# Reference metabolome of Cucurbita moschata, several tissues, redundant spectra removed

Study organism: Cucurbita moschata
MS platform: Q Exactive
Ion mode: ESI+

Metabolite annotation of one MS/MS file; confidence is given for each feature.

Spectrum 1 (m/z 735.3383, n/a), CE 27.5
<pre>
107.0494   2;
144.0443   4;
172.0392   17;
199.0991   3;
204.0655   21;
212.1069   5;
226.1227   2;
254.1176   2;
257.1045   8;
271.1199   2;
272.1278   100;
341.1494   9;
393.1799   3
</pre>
Unassigned.

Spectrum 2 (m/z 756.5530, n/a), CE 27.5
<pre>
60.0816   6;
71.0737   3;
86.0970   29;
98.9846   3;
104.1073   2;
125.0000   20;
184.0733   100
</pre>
phosphatidylcholine; PC 34:3; C42H78NO8P; [M+H]+.
Assigned peaks: 60.0816 C3H10N+; 86.0970 C5H12N+; 125.0000 C2H6O4P+; 184.0733 C5H15NO4P+

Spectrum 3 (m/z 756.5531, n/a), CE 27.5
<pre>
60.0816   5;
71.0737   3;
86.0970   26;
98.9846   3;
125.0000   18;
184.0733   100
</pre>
Lipid: PC 34:3 (C42H78NO8P, [M+H]+). Only the total of carbons and double bonds is known.
Assigned peaks: 60.0816 C3H10N+; 86.0970 C5H12N+; 125.0000 C2H6O4P+; 184.0733 C5H15NO4P+

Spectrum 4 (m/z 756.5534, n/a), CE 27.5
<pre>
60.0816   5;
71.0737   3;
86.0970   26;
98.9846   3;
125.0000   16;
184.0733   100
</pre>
Fragments are those of a phosphatidylcholine. Mass fits PC 34:3, C42H78NO8P, as [M+H]+.
Assigned peaks: 60.0816 C3H10N+; 86.0970 C5H12N+; 125.0000 C2H6O4P+; 184.0733 C5H15NO4P+

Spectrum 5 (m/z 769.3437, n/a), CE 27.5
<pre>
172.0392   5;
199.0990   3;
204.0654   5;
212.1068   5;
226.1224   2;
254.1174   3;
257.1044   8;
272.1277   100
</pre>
No annotation.

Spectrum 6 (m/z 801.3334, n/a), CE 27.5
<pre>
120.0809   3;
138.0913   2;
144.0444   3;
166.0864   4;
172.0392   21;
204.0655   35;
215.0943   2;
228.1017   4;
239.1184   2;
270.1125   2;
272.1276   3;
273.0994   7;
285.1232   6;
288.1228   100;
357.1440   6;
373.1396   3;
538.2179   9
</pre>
No confident match or formula.

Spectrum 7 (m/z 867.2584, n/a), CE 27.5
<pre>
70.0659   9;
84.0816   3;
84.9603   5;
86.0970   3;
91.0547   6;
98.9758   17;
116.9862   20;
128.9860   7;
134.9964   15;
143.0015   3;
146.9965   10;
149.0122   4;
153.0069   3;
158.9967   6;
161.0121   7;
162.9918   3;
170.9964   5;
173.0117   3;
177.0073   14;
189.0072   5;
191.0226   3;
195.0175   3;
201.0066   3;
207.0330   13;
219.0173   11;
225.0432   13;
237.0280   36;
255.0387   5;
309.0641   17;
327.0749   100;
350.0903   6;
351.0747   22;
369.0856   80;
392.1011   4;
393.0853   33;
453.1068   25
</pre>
No confident match or formula.

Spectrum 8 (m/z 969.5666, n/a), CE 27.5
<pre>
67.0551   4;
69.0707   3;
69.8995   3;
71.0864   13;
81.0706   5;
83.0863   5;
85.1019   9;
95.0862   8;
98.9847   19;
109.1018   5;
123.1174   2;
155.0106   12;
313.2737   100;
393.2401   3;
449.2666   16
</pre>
Composition C44H91O18P2+; not identified further.
Assigned peaks: 67.0551 C5H7+; 71.0864 C5H11+; 81.0706 C6H9+; 83.0863 C6H11+; 85.1019 C6H13+; 95.0862 C7H11+; 98.9847 H4O4P+; 109.1018 C8H13+; 155.0106 C3H8O5P+; 313.2737 C19H37O3+; 449.2666 C22H42O7P+

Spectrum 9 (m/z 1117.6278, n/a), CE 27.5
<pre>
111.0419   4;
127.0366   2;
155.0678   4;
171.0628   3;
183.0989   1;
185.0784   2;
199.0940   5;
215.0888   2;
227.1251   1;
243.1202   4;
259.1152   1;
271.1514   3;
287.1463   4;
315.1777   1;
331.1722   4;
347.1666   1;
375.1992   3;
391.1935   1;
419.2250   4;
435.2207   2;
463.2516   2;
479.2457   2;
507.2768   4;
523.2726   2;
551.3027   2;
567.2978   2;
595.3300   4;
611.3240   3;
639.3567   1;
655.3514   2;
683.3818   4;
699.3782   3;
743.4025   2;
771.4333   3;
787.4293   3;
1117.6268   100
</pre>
Unassigned.
